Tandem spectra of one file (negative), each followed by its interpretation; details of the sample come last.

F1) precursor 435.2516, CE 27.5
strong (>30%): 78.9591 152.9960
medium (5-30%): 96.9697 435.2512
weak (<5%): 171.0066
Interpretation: [M-H]- of LPA 18:1, C21H41O7P; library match, given at the level the spectrum supports. Compound class: lysophosphatidic acid. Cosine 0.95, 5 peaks.
Peak assignments: 78.9591 O3P- | 96.9697 H2O4P- | 152.9960 C3H6O5P- | 171.0066 C3H8O6P- | 435.2512 precursor

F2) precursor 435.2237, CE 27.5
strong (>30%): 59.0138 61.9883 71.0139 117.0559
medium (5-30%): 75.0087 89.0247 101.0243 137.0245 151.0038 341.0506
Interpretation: Ion formula C20H35O10-; adduct and structure open.
Peak assignments: 59.0138 C2H3O2- | 71.0139 C3H3O2- | 75.0087 C2H3O3- | 89.0247 C3H5O3- | 101.0243 C4H5O3- | 117.0559 C5H9O3- | 137.0245 C7H5O3-

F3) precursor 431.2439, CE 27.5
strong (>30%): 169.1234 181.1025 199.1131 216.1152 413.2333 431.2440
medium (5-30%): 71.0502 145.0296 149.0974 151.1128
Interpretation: Likely formula C25H36O6 ([M-H]-, ion C25H35O6-).
Peak assignments: 71.0502 C4H7O- | 145.0296 C9H5O2- | 149.0974 C10H13O- | 151.1128 C10H15O- | 169.1234 C10H17O2- | 181.1025 C14H13- | 199.1131 C14H15O- | 216.1152 C14H16O2-• | 413.2333 C25H33O5- (loss of H2O) | 431.2440 precursor

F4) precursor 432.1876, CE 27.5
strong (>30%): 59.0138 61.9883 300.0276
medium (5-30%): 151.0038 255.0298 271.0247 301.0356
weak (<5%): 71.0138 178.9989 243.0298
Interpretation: No annotation.

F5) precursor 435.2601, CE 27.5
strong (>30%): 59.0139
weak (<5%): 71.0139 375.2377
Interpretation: Tentative composition C21H39O9-.
Peak assignments: 59.0139 C2H3O2-

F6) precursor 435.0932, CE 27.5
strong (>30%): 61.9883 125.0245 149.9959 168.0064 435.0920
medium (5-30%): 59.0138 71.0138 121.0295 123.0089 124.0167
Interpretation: Ion formula C20H19O11-; adduct and structure open.
Peak assignments: 59.0138 C2H3O2- | 71.0138 C3H3O2- | 121.0295 C7H5O2- | 124.0167 C6H4O3-• | 125.0245 C6H5O3- | 168.0064 C7H4O5-• | 435.0920 precursor

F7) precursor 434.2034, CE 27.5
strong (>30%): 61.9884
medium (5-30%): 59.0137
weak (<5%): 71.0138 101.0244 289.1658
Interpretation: Level 4: C19H32NO10-.
Peak assignments: 59.0137 C2H3O2-

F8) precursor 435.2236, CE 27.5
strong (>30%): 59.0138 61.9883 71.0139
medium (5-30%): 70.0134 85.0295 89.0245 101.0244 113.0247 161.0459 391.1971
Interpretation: Ion formula C20H35O10-; adduct and structure open.
Peak assignments: 59.0138 C2H3O2- | 71.0139 C3H3O2- | 85.0295 C4H5O2- | 89.0245 C3H5O3- | 101.0244 C4H5O3- | 113.0247 C5H5O3- | 161.0459 C6H9O5-

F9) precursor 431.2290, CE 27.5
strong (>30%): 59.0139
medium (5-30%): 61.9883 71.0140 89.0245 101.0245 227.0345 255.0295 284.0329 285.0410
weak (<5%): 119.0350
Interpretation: Likely formula C21H36O9 ([M-H]-, ion C21H35O9-).
Peak assignments: 59.0139 C2H3O2- | 71.0140 C3H3O2- | 89.0245 C3H5O3- | 101.0245 C4H5O3- | 119.0350 C4H7O4-

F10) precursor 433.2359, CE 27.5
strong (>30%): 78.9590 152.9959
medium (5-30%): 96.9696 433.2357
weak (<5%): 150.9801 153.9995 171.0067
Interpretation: Likely formula C21H39O7P ([M-H]-, ion C21H38O7P-). Class: Glycerophospholipids.
Peak assignments: 78.9590 O3P- | 96.9696 H2O4P- | 152.9959 C3H6O5P- | 433.2357 precursor

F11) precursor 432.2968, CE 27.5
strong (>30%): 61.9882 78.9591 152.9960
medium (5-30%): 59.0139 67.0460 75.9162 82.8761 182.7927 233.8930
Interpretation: Not annotated.

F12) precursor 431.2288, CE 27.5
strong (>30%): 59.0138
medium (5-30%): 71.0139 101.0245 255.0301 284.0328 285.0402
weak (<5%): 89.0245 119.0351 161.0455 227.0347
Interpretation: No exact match. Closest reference: Megastigm-5-en-4-one 9-glucoside, CC1=C(CCC(C)OC2OC(CO)C(O)C(O)C2O)C(C)(C)CCC1=O ([M+HCOO]- 417.2130), shifted by +14.0157 (+CH2). 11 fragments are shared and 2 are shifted. So [M+HCOO]- of C20H34O7. Likely change: one more CH2 (methylated form or homolog).
Peak assignments: 59.0138 C2H3O2- | 71.0139 C3H3O2- | 89.0245 C3H5O3- | 101.0245 C4H5O3- | 119.0351 C4H7O4- | 161.0455 C6H9O5- | 227.0347 C13H7O4-

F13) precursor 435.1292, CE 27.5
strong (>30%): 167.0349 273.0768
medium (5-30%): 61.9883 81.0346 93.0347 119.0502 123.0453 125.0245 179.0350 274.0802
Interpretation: C21H24O10, seen as [M-H]-. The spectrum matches Phloridzin, O(c1cc(O)cc(O)c1C(=O)CCc1ccc(O)cc1)C1OC(CO)C(O)C(O)C1O (MSI level 2). Isomers are not excluded. Belongs to Phenylpropanoids and polyketides > Flavonoids.
Peak assignments: 81.0346 C5H5O- | 93.0347 C6H5O- | 119.0502 C8H7O- | 123.0453 C7H7O2- | 125.0245 C6H5O3- | 167.0349 C8H7O4- | 179.0350 C9H7O4- | 273.0768 C15H13O5- (loss of C6H10O5)

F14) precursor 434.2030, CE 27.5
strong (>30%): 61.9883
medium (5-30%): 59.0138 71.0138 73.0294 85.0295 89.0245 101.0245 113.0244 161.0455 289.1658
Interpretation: Formula only (level 4): ion C19H32NO10-; adduct uncertain.
Peak assignments: 59.0138 C2H3O2- | 71.0138 C3H3O2- | 73.0294 C3H5O2- | 85.0295 C4H5O2- | 89.0245 C3H5O3- | 101.0245 C4H5O3- | 113.0244 C5H5O3- | 161.0455 C6H9O5- | 289.1658 C14H25O6- (loss of C5H7NO4)

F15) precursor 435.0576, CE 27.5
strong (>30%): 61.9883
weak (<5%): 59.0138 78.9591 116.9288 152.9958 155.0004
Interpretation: No annotation.

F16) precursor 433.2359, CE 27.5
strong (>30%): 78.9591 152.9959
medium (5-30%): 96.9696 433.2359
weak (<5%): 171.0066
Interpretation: Likely formula C21H39O7P ([M-H]-, ion C21H38O7P-). Class: Glycerophospholipids.
Peak assignments: 78.9591 O3P- | 96.9696 H2O4P- | 152.9959 C3H6O5P- | 433.2359 precursor

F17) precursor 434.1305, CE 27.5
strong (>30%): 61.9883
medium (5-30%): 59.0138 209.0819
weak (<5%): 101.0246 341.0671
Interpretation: Tentative composition C17H24NO12-.
Peak assignments: 59.0138 C2H3O2- | 209.0819 C11H13O4-

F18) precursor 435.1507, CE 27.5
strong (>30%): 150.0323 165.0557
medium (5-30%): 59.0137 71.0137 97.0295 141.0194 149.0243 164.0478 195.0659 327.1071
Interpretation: Ion formula C18H27O12-; adduct and structure open.
Peak assignments: 59.0137 C2H3O2- | 71.0137 C3H3O2- | 97.0295 C5H5O2- | 141.0194 C6H5O4- | 149.0243 C8H5O3- | 150.0323 C8H6O3-• | 164.0478 C9H8O3-• | 165.0557 C9H9O3- | 195.0659 C10H11O4-
Ranked candidates for C16H24O10 [M+CH3COO]-: COc1cc(C(O)C(O)CO)ccc1OC1OC(CO)C(O)C(O)C1O 0.18 | Guaiacylglycerol 2-glucoside, COc1cc(C(O)C(CO)OC2OC(CO)C(O)C(O)C2O)ccc1O 0.08 | none of these 0.74

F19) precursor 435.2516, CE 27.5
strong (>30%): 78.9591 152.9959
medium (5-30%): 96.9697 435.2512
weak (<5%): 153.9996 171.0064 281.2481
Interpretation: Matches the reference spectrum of LPA 18:1: C21H41O7P, ion [M-H]-. (lysophosphatidic acid). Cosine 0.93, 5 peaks.
Peak assignments: 78.9591 O3P- | 96.9697 H2O4P- | 152.9959 C3H6O5P- | 171.0064 C3H8O6P- | 435.2512 precursor

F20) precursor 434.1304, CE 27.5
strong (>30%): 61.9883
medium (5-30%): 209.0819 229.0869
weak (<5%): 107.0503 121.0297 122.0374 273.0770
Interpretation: Tentative composition C17H24NO12-.
Peak assignments: 107.0503 C7H7O- | 209.0819 C11H13O4- | 229.0869 C14H13O3- | 273.0770 C15H13O5- (loss of C2H11NO7)

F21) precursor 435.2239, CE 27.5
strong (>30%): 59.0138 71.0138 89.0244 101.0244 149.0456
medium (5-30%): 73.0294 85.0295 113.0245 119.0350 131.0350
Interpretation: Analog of Geranyl 6-O-alpha-L-arabinofuranosyl-beta-D-glucopyranoside (CC(C)=CCCC(C)=CCOC1OC(COC2OC(CO)C(O)C2O)C(O)C(O)C1O); mass difference -12.0000, -C. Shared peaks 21, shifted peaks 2. That gives C20H36O10 ([M-H]-).
Peak assignments: 59.0138 C2H3O2- | 71.0138 C3H3O2- | 73.0294 C3H5O2- | 85.0295 C4H5O2- | 89.0244 C3H5O3- | 101.0244 C4H5O3- | 113.0245 C5H5O3- | 119.0350 C4H7O4- | 131.0350 C5H7O4- | 149.0456 C5H9O5-

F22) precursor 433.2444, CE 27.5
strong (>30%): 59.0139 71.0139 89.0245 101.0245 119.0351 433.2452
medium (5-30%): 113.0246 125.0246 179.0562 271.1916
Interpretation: Ion formula C21H37O9-; adduct and structure open.
Peak assignments: 59.0139 C2H3O2- | 71.0139 C3H3O2- | 89.0245 C3H5O3- | 101.0245 C4H5O3- | 113.0246 C5H5O3- | 119.0351 C4H7O4- | 125.0246 C6H5O3- | 179.0562 C6H11O6- | 271.1916 C15H27O4- (loss of C6H10O5) | 433.2452 precursor

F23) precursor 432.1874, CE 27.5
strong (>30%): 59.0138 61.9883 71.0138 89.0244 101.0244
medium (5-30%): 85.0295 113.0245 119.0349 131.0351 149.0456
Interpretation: Formula only (level 4): ion C19H30NO10-; adduct uncertain.
Peak assignments: 59.0138 C2H3O2- | 71.0138 C3H3O2- | 85.0295 C4H5O2- | 89.0244 C3H5O3- | 101.0244 C4H5O3- | 113.0245 C5H5O3- | 119.0349 C4H7O4- | 131.0351 C5H7O4- | 149.0456 C5H9O5-

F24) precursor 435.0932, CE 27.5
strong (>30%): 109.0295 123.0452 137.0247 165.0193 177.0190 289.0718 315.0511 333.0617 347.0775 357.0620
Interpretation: Ion formula C20H19O11-; adduct and structure open. Class: Flavonoids.
Peak assignments: 109.0295 C6H5O2- | 123.0452 C7H7O2- | 137.0247 C7H5O3- | 165.0193 C8H5O4- | 177.0190 C9H5O4- | 289.0718 C15H13O6- (loss of C5H6O5) | 315.0511 C16H11O7- (loss of C4H8O4) | 333.0617 C16H13O8- (loss of C4H6O3) | 347.0775 C17H15O8- (loss of C3H4O3) | 357.0620 C18H13O8- (loss of C2H6O3)

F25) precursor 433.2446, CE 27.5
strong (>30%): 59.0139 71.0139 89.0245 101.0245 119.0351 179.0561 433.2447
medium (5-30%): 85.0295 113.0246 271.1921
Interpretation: Ion formula C21H37O9-; adduct and structure open.
Peak assignments: 59.0139 C2H3O2- | 71.0139 C3H3O2- | 85.0295 C4H5O2- | 89.0245 C3H5O3- | 101.0245 C4H5O3- | 113.0246 C5H5O3- | 119.0351 C4H7O4- | 179.0561 C6H11O6- | 271.1921 C15H27O4- (loss of C6H10O5) | 433.2447 precursor

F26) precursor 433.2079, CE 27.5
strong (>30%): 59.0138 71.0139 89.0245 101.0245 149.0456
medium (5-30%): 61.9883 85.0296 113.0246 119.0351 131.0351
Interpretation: Ion formula C20H33O10-; adduct and structure open.
Peak assignments: 59.0138 C2H3O2- | 71.0139 C3H3O2- | 85.0296 C4H5O2- | 89.0245 C3H5O3- | 101.0245 C4H5O3- | 113.0246 C5H5O3- | 119.0351 C4H7O4- | 131.0351 C5H7O4- | 149.0456 C5H9O5-

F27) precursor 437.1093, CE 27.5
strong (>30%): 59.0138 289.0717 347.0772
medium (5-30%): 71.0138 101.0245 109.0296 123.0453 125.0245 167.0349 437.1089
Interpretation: Likely formula C20H22O11 ([M-H]-, ion C20H21O11-).
Peak assignments: 59.0138 C2H3O2- | 71.0138 C3H3O2- | 101.0245 C4H5O3- | 109.0296 C6H5O2- | 123.0453 C7H7O2- | 125.0245 C6H5O3- | 167.0349 C8H7O4- | 289.0717 C15H13O6- (loss of C5H8O5) | 347.0772 C17H15O8- (loss of C3H6O3) | 437.1089 precursor

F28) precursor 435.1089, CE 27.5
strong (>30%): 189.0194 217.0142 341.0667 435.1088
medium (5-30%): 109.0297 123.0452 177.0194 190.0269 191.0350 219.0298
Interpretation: Likely formula C24H20O8 ([M-H]-, ion C24H19O8-). Class: Flavonoids.
Peak assignments: 109.0297 C6H5O2- | 123.0452 C7H7O2- | 177.0194 C9H5O4- | 190.0269 C10H6O4-• | 191.0350 C10H7O4- | 219.0298 C11H7O5- | 341.0667 C18H13O7- (loss of C6H6O) | 435.1088 precursor
Ranked candidates for C24H20O8 [M-H]-: O=C1CC(c2ccc(O)cc2)c2c(O)cc3c(c2O1)CC(O)C(c1ccc(O)c(O)c1)O3 (in silico) 0.09 | O=C1CC(c2ccc(O)cc2)c2c(cc(O)c3c2OC(c2ccc(O)c(O)c2)C(O)C3)O1 0.08 | none of these 0.83

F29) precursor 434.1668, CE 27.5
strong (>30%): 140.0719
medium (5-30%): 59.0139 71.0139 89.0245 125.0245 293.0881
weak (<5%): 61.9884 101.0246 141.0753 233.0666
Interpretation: Likely formula C18H29NO11 ([M-H]-, ion C18H28NO11-). Class: Organooxygen compounds.
Peak assignments: 59.0139 C2H3O2- | 71.0139 C3H3O2- | 89.0245 C3H5O3- | 101.0246 C4H5O3- | 125.0245 C6H5O3- | 140.0719 C7H10NO2- | 233.0666 C9H13O7- | 293.0881 C11H17O9- (loss of C7H11NO2)

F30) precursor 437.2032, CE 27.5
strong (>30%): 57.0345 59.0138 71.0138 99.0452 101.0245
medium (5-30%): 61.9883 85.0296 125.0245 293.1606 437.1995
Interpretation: Ion formula C19H33O11-; adduct and structure open.
Peak assignments: 57.0345 C3H5O- | 59.0138 C2H3O2- | 71.0138 C3H3O2- | 85.0296 C4H5O2- | 99.0452 C5H7O2- | 101.0245 C4H5O3- | 125.0245 C6H5O3- | 293.1606 C13H25O7- (loss of C6H8O4) | 437.1995 precursor

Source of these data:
Source given for the study: Laurus nobilis
Instrument: Q Exactive
Title: Reference metabolome of Laurus nobilis, several tissues, redundant spectra removed
